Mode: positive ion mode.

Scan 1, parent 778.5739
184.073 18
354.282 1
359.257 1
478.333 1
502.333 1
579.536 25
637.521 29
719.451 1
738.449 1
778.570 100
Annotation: The ion is best explained as C45H81NO7P+. It comes off at 389 s.
Peaks: 184.073: C5H15NO4P+; 579.536: C37H71O4+ (loss of C8H10NO3P); 637.521: C42H69O4+ (loss of C3H12NO3P); 778.570: C45H81NO7P+ precursor

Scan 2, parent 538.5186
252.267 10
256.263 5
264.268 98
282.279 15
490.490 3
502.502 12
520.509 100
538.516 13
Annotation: ceramide; Cer 18:1;O2/16:0; C34H67NO3; [M+H]+. It comes off at 353 s.
Peaks: 256.263: C16H34NO+; 264.268: C18H34N+; 282.279: C18H36NO+; 520.509: C34H66NO2+ (loss of H2O); 538.516: C34H68NO3+ precursor

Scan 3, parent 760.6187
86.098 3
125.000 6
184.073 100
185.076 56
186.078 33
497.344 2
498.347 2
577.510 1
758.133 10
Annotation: ether phosphatidylcholine; PC O-35:1; C43H86NO7P; [M+H]+. Only the total of carbons and double bonds is known. It comes off at 381 s.
Peaks: 125.000: C2H6O4P+; 184.073: C5H15NO4P+

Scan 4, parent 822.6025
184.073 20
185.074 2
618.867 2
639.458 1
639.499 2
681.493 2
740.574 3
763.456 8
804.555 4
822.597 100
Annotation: The ion is C47H85NO8P+. It comes off at 374 s.
Peaks: 184.073: C5H15NO4P+; 740.574: C46H79NO4P+ (loss of CH6O4); 822.597: C47H85NO8P+ precursor

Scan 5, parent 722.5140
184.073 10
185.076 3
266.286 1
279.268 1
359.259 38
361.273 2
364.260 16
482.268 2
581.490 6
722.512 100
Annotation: The ion is C41H73NO7P+. Class: Glycerophospholipids. It comes off at 378 s.
Peaks: 184.073: C5H15NO4P+; 359.259: C23H35O3+; 361.273: C23H37O3+; 364.260: C18H39NO4P+; 482.268: C25H41NO6P+; 722.512: C41H73NO7P+ precursor

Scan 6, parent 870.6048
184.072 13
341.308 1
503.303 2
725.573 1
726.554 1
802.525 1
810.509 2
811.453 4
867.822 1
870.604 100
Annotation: Formula only (level 4): ion C51H85NO8P+; adduct uncertain. It comes off at 349 s.
Peaks: 184.072: C9H12O4+•; 503.303: C32H41NO4+•; 870.604: C51H85NO8P+ precursor

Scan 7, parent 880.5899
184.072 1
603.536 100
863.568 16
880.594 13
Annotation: Ion C45H87NO13P+, likely [M+NH4]+ of C45H83O13P; structure open. Class: Glycerophospholipids. It comes off at 354 s.
Peaks: 603.536: C39H71O4+; 863.568: C45H84O13P+ (loss of NH3); 880.594: C45H87NO13P+ precursor

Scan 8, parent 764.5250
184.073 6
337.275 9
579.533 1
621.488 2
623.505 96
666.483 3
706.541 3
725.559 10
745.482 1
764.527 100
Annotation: The ion is C43H75NO8P+. Class: Glycerophospholipids. It comes off at 361 s.
Peaks: 184.073: C5H15NO4P+; 337.275: C21H37O3+; 623.505: C41H67O4+ (loss of C2H8NO4P); 764.527: C43H75NO8P+ precursor

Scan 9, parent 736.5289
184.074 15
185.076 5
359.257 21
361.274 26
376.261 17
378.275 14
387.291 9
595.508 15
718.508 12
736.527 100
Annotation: The ion is C42H75NO7P+. Class: Glycerophospholipids. It comes off at 391 s.
Peaks: 359.257: C23H35O3+; 361.274: C23H37O3+; 376.261: C19H39NO4P+; 378.275: C19H41NO4P+; 387.291: C25H39O3+; 595.508: C40H67O3+ (loss of C2H8NO4P); 736.527: C42H75NO7P+ precursor

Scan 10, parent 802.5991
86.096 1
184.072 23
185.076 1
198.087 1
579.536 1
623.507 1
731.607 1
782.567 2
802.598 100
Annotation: The ion is C44H85NO9P+. Class: Glycerophospholipids. It comes off at 373 s.
Peaks: 86.096: C5H12N+; 184.072: C9H12O4+•; 802.598: C44H85NO9P+ precursor

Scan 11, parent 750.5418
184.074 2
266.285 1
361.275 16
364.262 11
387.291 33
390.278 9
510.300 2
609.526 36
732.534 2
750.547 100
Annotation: The ion is C43H77NO7P+. Class: Glycerophospholipids. It comes off at 404 s.
Peaks: 184.074: C5H15NO4P+; 361.275: C23H37O3+; 387.291: C25H39O3+; 510.300: C27H45NO6P+; 609.526: C41H69O3+ (loss of C2H8NO4P); 732.534: C43H75NO6P+ (loss of H2O); 750.547: C43H77NO7P+ precursor

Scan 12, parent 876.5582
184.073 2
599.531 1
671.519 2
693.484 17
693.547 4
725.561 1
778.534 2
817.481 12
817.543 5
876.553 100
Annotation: Ion C50H80NNaO8P+, likely [M+Na]+ of C50H80NO8P; structure open. Class: Glycerophospholipids. It comes off at 349 s.
Peaks: 817.481: C47H71NaO8P+ (loss of C3H9N); 876.553: C50H80NNaO8P+ precursor

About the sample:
Preparation in this study: Serum lipid extraction.
Method: LC-QTOF positive mode
Run type: pooled QC
Dataset: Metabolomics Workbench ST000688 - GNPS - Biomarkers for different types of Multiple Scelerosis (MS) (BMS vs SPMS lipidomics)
Keywords: Metabolomics Workbench, ST000688, MS analysis
Accession: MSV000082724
